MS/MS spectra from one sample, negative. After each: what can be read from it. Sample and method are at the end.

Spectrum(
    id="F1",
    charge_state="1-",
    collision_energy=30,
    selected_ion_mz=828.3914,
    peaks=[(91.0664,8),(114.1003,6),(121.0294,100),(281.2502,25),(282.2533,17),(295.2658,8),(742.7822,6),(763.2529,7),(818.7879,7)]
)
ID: No confident match or formula. RT = 1030 s

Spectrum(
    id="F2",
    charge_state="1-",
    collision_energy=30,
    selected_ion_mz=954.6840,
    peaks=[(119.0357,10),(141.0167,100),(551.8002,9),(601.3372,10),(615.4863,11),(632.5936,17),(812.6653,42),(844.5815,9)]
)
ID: No confident match or formula. RT = 1030 s

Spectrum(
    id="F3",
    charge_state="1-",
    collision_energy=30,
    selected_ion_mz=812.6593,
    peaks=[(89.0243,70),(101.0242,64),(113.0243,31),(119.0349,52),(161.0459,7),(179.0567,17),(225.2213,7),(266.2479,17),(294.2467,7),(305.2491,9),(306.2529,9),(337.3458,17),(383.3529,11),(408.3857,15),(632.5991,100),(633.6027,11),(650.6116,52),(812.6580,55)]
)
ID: [M-H]- of HexCer 41:1;O3, C47H91NO9. Confidence 0.98. RT = 1031 s.
Fragment ions: 89.0243 C3H5O3- | 101.0242 C4H5O3- | 113.0243 C5H5O3- | 119.0349 C4H7O4- | 161.0459 C6H9O5- | 179.0567 C6H11O6- | 305.2491 C20H33O2- | 383.3529 C24H47O3- | 408.3857 C26H50NO2- | 632.5991 C41H78NO3- (loss of C6H12O6) | 812.6580 precursor

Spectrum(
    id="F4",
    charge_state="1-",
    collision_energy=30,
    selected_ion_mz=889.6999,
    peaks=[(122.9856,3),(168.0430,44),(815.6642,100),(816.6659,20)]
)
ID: [M+CH3COO]- of SM 42:1;O3, C47H95N2O7P. Confidence 0.96. RT = 1031 s.
Fragment ions: 168.0430 C4H11NO4P- | 815.6642 C46H92N2O7P- (loss of C3H6O2)

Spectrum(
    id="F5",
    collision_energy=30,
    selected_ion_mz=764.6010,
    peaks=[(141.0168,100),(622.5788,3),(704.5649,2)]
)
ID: Unknown. RT = 1031 s

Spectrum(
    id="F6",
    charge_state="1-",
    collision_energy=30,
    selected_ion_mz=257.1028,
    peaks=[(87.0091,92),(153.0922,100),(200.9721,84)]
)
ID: The ion is C12H17O6-. Confidence 0.98. RT = 1032 s.
Fragment ions: 87.0091 C3H3O3- (loss of C9H14O3) | 153.0922 C9H13O2- (loss of C3H4O4)

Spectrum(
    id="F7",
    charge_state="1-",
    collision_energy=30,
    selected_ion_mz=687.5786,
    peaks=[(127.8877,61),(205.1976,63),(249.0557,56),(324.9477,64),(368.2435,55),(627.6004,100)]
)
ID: Unknown. RT = 1032 s

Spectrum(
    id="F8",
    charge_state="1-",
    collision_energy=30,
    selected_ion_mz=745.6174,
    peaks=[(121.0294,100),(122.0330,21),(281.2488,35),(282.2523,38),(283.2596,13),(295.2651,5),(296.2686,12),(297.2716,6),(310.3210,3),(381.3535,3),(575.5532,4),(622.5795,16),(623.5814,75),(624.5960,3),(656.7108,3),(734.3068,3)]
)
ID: Unknown. RT = 1032 s

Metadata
Sample origin: Caenorhabditis elegans
Mass spectrometer: Thermo Orbitrap ID-X Tribrid
Preparation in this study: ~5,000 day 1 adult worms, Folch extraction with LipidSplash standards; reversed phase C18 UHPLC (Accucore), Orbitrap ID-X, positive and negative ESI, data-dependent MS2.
Material: whole worms (day 1 adults)
Genotype: osm-8(dr170) mutant
Method: negative mode lipidomics, C18
Medium: NGM plates with OP50, 51 mM NaCl
Time: day 1 adult
Dataset: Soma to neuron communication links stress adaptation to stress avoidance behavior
